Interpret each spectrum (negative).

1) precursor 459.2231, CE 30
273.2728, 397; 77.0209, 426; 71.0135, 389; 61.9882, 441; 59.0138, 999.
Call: Ion formula C22H35O10-; adduct and structure open. (p = 0.91). Observed at 12 s.
Assigned peaks: 59.0138 C2H3O2- | 71.0135 C3H3O2-

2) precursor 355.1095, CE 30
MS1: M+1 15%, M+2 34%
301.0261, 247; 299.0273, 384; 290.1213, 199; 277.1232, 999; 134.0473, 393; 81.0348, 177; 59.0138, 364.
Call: Likely formula C13H24N2O5S ([M+Cl]-, ion C13H24ClN2O5S-). Class: Carboxylic acids and derivatives. Another ion of the same compound would help confirm this. (p = 0.93). Observed at 39 s.
Assigned peaks: 59.0138 C2H3O2- | 81.0348 C5H5O- | 277.1232 C11H21N2O4S- (C2H3ClO lost)

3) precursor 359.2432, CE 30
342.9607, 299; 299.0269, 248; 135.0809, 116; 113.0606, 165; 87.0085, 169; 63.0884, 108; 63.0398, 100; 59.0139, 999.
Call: Ion formula C19H35O6-; adduct and structure open. Another ion of the same compound would help confirm this. (p = 0.92). Observed at 64 s.
Assigned peaks: 59.0139 C2H3O2- | 87.0085 C3H3O3- | 113.0606 C6H9O2- | 135.0809 C9H11O-

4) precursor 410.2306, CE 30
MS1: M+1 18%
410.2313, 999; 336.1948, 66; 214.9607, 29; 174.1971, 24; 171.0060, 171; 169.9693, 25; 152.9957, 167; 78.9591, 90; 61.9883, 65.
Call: Best ion formula, uncertain: C18H37NO7P-. Class: Glycerophospholipids. (p = 0.74). Observed at 66 s.
Assigned peaks: 78.9591 O3P- | 152.9957 C3H6O5P- | 171.0060 C3H8O6P- | 336.1948 C15H31NO5P- (C3H6O2 lost) | 410.2313 precursor

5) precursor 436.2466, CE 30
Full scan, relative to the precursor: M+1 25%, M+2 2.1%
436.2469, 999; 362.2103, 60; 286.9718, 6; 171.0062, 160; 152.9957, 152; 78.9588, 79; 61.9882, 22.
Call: Best ion formula, uncertain: C20H39NO7P-. Class: Glycerophospholipids. (p = 0.73). Observed at 76 s.
Assigned peaks: 78.9588 O3P- | 152.9957 C3H6O5P- | 171.0062 C3H8O6P- | 362.2103 C17H33NO5P- (C3H6O2 lost) | 436.2469 precursor

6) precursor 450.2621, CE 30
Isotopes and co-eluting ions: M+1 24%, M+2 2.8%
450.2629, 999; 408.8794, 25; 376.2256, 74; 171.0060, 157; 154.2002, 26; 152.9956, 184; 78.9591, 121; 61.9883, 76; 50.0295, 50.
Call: Best ion formula, uncertain: C21H41NO7P-. Class: Glycerophospholipids. (p = 0.76). Observed at 91 s.
Assigned peaks: 78.9591 O3P- | 152.9956 C3H6O5P- | 171.0060 C3H8O6P- | 376.2256 C18H35NO5P- (C3H6O2 lost) | 450.2629 precursor

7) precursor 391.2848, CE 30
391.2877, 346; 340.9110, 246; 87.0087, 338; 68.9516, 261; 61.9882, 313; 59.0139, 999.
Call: Ion formula C24H39O4-; adduct and structure open. (p = 0.92). Observed at 108 s.
Assigned peaks: 59.0139 C2H3O2- | 87.0087 C3H3O3- | 391.2877 precursor

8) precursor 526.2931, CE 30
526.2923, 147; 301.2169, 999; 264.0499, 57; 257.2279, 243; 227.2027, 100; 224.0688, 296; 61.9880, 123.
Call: Ion formula C27H45NO7P-; adduct and structure open. Class: Glycerophospholipids. (p = 0.99). Observed at 114 s.
Assigned peaks: 224.0688 C7H15NO5P- | 257.2279 C19H29- | 301.2169 C20H29O2- | 526.2923 precursor

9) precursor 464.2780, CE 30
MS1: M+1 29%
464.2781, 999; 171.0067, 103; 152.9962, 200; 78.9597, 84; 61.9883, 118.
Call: Ion formula C22H43NO7P-; adduct and structure open. Class: Glycerophospholipids. (p = 0.95). Observed at 117 s.
Assigned peaks: 78.9597 O3P- | 152.9962 C3H6O5P- | 171.0067 C3H8O6P- | 464.2781 precursor

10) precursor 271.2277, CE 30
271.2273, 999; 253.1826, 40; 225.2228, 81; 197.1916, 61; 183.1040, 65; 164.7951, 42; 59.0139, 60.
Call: Ion formula C16H31O3-; adduct and structure open. Class: Fatty Acyls. (p = 0.99). Observed at 159 s.
Assigned peaks: 59.0139 C2H3O2- | 197.1916 C13H25O- (C3H6O2 lost) | 225.2228 C15H29O- (CH2O2 lost) | 271.2273 precursor

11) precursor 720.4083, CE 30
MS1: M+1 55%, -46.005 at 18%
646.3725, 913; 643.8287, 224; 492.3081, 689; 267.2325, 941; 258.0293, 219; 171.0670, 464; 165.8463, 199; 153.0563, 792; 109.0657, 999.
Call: Ion formula C35H63NO12P-; adduct and structure open. Class: Glycerophospholipids. (p = 0.95). Observed at 166 s.
Assigned peaks: 109.0657 C7H9O- | 153.0563 C8H9O3- | 171.0670 C8H11O4- | 258.0293 C10H11O6P-• | 267.2325 C17H31O2- | 492.3081 C24H47NO7P- | 646.3725 C32H57NO10P- (C3H6O2 lost)

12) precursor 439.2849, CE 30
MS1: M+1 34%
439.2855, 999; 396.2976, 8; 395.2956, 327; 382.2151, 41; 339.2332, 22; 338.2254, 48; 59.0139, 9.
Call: Likely formula C28H40O4 ([M-H]-, ion C28H39O4-). (p = 0.89). Observed at 177 s.
Assigned peaks: 338.2254 C23H30O2-• | 339.2332 C23H31O2- | 382.2151 C24H30O4-• | 395.2956 C27H39O2- (CO2 lost) | 439.2855 precursor

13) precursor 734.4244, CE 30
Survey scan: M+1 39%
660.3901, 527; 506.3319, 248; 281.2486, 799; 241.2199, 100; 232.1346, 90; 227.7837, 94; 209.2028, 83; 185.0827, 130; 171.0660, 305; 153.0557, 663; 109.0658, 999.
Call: Ion formula C36H65NO12P-; adduct and structure open. Class: Glycerophospholipids. (p = 0.97). Observed at 191 s.
Assigned peaks: 109.0658 C7H9O- | 153.0557 C8H9O3- | 171.0660 C8H11O4- | 185.0827 C9H13O4- | 232.1346 C14H18NO2- | 281.2486 C18H33O2-

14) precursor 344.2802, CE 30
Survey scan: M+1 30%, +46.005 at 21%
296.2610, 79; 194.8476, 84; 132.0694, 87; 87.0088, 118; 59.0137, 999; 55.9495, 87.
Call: Ion formula C19H38NO4-; adduct and structure open. (p = 0.99). Observed at 202 s.
Assigned peaks: 59.0137 C2H3O2- | 87.0088 C3H3O3-

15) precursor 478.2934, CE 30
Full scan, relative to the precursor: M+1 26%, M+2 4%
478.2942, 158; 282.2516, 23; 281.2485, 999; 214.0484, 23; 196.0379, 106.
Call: Lipid: LPE 18:1 (C23H46NO7P, [M-H]-). Observed at 209 s.
Assigned peaks: 196.0379 C5H11NO5P- | 281.2485 C18H33O2- | 478.2942 precursor

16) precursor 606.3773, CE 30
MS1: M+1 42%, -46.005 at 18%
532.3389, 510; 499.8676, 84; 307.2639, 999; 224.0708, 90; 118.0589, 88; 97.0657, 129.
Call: Ion formula C30H57NO9P-; adduct and structure open. Class: Glycerophospholipids. (p = 0.98). Observed at 213 s.
Assigned peaks: 97.0657 C6H9O- | 224.0708 C14H10NO2- | 307.2639 C20H35O2-

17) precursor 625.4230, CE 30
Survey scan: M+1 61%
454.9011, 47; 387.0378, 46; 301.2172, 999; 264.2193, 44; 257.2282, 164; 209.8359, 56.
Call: Ion formula C40H58NaO4-; adduct and structure open. Another ion of the same compound would help confirm this. (p = 0.96). Observed at 216 s.
Assigned peaks: 257.2282 C19H29- | 301.2172 C20H29O2-

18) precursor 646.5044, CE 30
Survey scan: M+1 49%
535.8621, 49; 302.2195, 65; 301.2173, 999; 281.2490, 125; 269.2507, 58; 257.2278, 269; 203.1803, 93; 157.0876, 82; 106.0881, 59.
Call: Level 4: C39H68NO6-. Observed at 218 s.
Assigned peaks: 106.0881 C4H12NO2- | 157.0876 C8H13O3- | 203.1803 C15H23- | 257.2278 C19H29- | 281.2490 C18H33O2- | 301.2173 C20H29O2-

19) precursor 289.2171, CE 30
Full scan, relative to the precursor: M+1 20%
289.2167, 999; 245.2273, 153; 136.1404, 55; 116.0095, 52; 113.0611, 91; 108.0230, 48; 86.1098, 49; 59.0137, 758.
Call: Best ion formula, uncertain: C19H29O2-. (p = 0.54). Observed at 221 s.
Assigned peaks: 59.0137 C2H3O2- | 113.0611 C6H9O2- | 245.2273 C18H29- (CO2 lost) | 289.2167 precursor

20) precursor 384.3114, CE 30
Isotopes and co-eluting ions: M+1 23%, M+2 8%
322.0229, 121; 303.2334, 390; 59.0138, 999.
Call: Ion formula C22H42NO4-; adduct and structure open. (p = 0.96). Observed at 242 s.
Assigned peaks: 59.0138 C2H3O2- | 303.2334 C20H31O2- (C2H11NO2 lost)

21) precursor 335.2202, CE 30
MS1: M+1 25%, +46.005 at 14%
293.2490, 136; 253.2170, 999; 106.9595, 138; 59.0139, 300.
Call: Ion formula C18H32NaO4-; adduct and structure open. Another ion of the same compound would help confirm this. (p = 0.92). Observed at 243 s.
Assigned peaks: 59.0139 C2H3O2- | 253.2170 C16H29O2- (C2H3NaO2 lost)

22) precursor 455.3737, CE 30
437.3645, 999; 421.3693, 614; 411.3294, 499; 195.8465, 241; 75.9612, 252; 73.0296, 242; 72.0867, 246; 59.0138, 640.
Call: Ion formula C27H51O5-; adduct and structure open. (p = 0.91). Observed at 243 s.
Assigned peaks: 59.0138 C2H3O2- | 73.0296 C3H5O2- | 437.3645 C27H49O4- (H2O lost)

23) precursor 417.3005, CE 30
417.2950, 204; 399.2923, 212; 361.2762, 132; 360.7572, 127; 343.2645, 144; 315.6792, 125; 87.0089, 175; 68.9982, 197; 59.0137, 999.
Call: Ion formula C26H41O4-; adduct and structure open. (p = 0.99). Observed at 247 s.
Assigned peaks: 59.0137 C2H3O2- | 68.9982 C3HO2- | 87.0089 C3H3O3- | 343.2645 C23H35O2- (C3H6O2 lost)

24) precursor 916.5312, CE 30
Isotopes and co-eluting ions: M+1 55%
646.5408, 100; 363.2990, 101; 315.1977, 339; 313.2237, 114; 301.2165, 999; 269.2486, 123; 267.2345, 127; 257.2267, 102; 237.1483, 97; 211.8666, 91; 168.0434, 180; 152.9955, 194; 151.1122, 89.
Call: Ion formula C48H80NNaO12P-; adduct and structure open. Another ion of the same compound would help confirm this. (p = 0.91). Observed at 258 s.
Assigned peaks: 151.1122 C10H15O- | 257.2267 C19H29- | 269.2486 C17H33O2- | 301.2165 C20H29O2-

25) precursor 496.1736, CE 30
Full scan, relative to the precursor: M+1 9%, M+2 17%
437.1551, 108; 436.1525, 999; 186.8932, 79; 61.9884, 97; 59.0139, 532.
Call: Formula only (level 4): ion C22H26F3N5O3P-; adduct uncertain. Observed at 283 s.

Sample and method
Organism: Caenorhabditis elegans
MS platform: Thermo Orbitrap ID-X Tribrid
Time: day 1 adult
Medium: NGM plates with OP50, 51 mM NaCl
Material: whole worms (day 1 adults)
Method: negative mode lipidomics, C18
Genotype: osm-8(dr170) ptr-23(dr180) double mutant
Sample metadata: chromatography: Reversed phase; Thermo Accucore Vanquish C18+ UHPLC (100 x 2.1mm, 1.5um)
Title: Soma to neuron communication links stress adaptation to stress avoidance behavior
